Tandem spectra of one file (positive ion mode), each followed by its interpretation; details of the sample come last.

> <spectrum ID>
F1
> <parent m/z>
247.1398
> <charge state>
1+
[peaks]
	(70.067,0.06)
	(98.096,0.14) <C6H12N+>
	(114.092,0.11)
	(118.086,0.25)
	(130.097,0.34) <C5H12N3O+>
	(131.129,0.11)
	(132.101,0.15)
	(142.085,1.00) <C7H12NO2+>
	(143.088,0.07)
	(158.091,0.05) <C6H12N3O2+ (C3H7NO2 lost)>
	(175.118,0.10) <C6H15N4O2+ (C3H4O2 lost)>
	(188.092,0.06)
	(247.140,0.07) <precursor>
Call: Tentative: Octopine (C9H18N4O4, [M+H]+), CC(NC(CCCN=C(N)N)C(=O)O)C(=O)O, or a close isomer. It comes off at 0.2 min.

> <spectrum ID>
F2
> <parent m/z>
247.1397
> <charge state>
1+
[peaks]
	(70.065,0.07)
	(96.079,0.05)
	(97.077,0.05)
	(98.094,0.13)
	(114.091,0.19)
	(116.070,0.10) <C5H10NO2+>
	(118.084,0.09)
	(130.098,0.31) <C5H12N3O+>
	(131.127,0.08)
	(142.085,1.00) <C7H12NO2+>
	(143.087,0.06)
	(144.095,0.05)
	(158.092,0.07) <C6H12N3O2+ (C3H7NO2 lost)>
	(175.119,0.12) <C6H15N4O2+ (C3H4O2 lost)>
	(184.106,0.05)
	(188.091,0.08) <C8H14NO4+ (CH5N3 lost)>
	(230.115,0.06)
	(247.136,0.15) <precursor>
Call: [M+H]+ of C9H18N4O4. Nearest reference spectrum Octopine, CC(NC(CCCN=C(N)N)C(=O)O)C(=O)O; the fit is partial, so an isomer is as likely. (Organic acids and derivatives > Carboxylic acids and derivatives). It comes off at 0.4 min.

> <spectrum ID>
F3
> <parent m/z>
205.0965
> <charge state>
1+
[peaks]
	(91.054,0.08) <C7H7+>
	(115.054,0.18) <C9H7+ (C2H6N2O2 lost)>
	(117.058,0.15) <C8H7N+•>
	(118.064,1.00) <C8H8N+ from *c1c[nH]c2ccccc12>
	(119.068,0.08)
	(130.065,0.25) <C9H8N+ indolylmethyl (quinolinium)>
	(132.079,0.35) <C9H10N+ from *Cc1c[nH]c2ccccc12>
	(142.065,0.26) <C10H8N+ (CH5NO2 lost)>
	(143.073,0.54) <C10H9N+•>
	(144.079,0.49)
	(146.059,0.94) <C9H8NO+ (C2H5NO lost)>
	(147.061,0.06)
	(155.062,0.04)
	(159.090,0.13)
	(160.078,0.05)
	(170.058,0.16)
	(188.070,0.11) <C11H10NO2+ (NH3 lost)>
Call: Tryptophan, C11H12N2O2, [M+H]+, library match (level 2). SMILES NC(Cc1c[nH]c2ccccc12)C(=O)O. Class: Organoheterocyclic compounds > Indoles and derivatives. It comes off at 0.9 min.

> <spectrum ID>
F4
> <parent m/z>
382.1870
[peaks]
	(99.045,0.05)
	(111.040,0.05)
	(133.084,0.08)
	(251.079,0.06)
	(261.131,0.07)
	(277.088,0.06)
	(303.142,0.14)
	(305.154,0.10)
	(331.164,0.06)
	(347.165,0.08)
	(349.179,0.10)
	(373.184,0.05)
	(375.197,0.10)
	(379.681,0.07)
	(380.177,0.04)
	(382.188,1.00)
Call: Unassigned. It comes off at 4.0 min.

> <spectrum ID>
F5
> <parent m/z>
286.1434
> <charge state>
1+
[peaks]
	(115.054,0.27) <C9H7+>
	(135.043,0.34) <C8H7O2+>
	(143.048,0.24) <C10H7O+>
	(151.098,0.06)
	(159.043,0.05) <C10H7O2+>
	(171.043,0.23) <C11H7O2+>
	(173.059,0.14) <C11H9O2+ from *C=CC=Cc1ccc2c(c1)OCO2>
	(201.054,1.00) <C12H9O3+ from *C(=O)C=CC=Cc1ccc2c(c1)OCO2>
	(202.057,0.13)
	(286.144,0.17) <precursor>
Call: Putatively Piperine (C17H19NO3, [M+H]+): O=C(C=CC=Cc1ccc2c(c1)OCO2)N1CCCCC1. Class: Alkaloids and derivatives. It comes off at 6.0 min.

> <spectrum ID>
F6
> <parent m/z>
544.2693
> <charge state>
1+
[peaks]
	(88.039,0.05) <C3H6NO2+>
	(93.069,0.06) <C7H9+>
	(95.086,0.07)
	(98.984,0.05) <H4O4P+>
	(105.070,0.10) <C8H9+>
	(107.084,0.07)
	(109.102,0.06)
	(117.068,0.07)
	(119.084,0.16) <C9H11+>
	(121.103,0.05)
	(128.070,0.08) <C6H10NO2+>
	(129.055,0.08) <C6H9O3+>
	(131.085,0.11) <C10H11+>
	(133.102,0.10) <C10H13+>
	(143.082,0.05)
	(145.101,0.08) <C11H13+>
	(147.115,0.06)
	(157.098,0.05)
	(159.119,0.12)
	(161.130,0.08)
	(173.021,0.09)
	(173.129,0.04)
	(201.165,0.09)
	(359.257,1.00) <C23H35O3+>
	(360.257,0.18)
	(361.263,0.05)
	(372.248,0.06)
Call: Ion formula C26H43NO9P+; adduct and structure open. Likely class: Glycerophospholipids. Confidence 1.00. It comes off at 6.3 min.

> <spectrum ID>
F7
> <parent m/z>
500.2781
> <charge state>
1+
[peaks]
	(91.055,0.06) <C7H7+>
	(93.069,0.09) <C7H9+>
	(95.085,0.06) <C7H11+>
	(105.069,0.09) <C8H9+>
	(107.085,0.06) <C8H11+>
	(117.069,0.06) <C9H9+>
	(119.085,0.11) <C9H11+>
	(121.101,0.06) <C9H13+>
	(129.054,0.14) <C6H9O3+>
	(131.085,0.16) <C10H11+>
	(133.100,0.10) <C10H13+>
	(135.116,0.04) <C10H15+>
	(145.101,0.09) <C11H13+>
	(147.115,0.05)
	(159.116,0.07) <C12H15+>
	(161.132,0.04) <C12H17+>
	(201.164,0.09)
	(328.264,0.08) <C22H34NO+>
	(359.258,1.00) <C23H35O3+>
	(360.262,0.26)
Call: Lipid: LPE 20:5 (C25H42NO7P, [M+H]+). It comes off at 6.4 min.

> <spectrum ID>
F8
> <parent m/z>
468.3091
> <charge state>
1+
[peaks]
	(104.106,0.23) <C5H14NO+>
	(124.999,0.08) <C2H6O4P+>
	(184.072,1.00) <C5H15NO4P+>
	(185.075,0.07)
	(285.241,0.07) <C17H33O3+>
	(450.297,0.04) <C22H45NO6P+ (H2O lost)>
	(468.308,0.13) <precursor>
Call: [M+H]+ of LPC 14:0, C22H46NO7P (rule-based lipid annotation). It comes off at 6.4 min.

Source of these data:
Source given for the study: food metagenome
Acquired on: maXis
This injection: method: C18 reverse phase UHPLC, ESI positive, Bruker maXis impact HD; setting: solid material, frozen; material: Scallops_cooked_NS_as_to_cooking_method; extract: ethanol-water (19:1)
Study: GFOP - Food - Beverage - Data set 1
Tags: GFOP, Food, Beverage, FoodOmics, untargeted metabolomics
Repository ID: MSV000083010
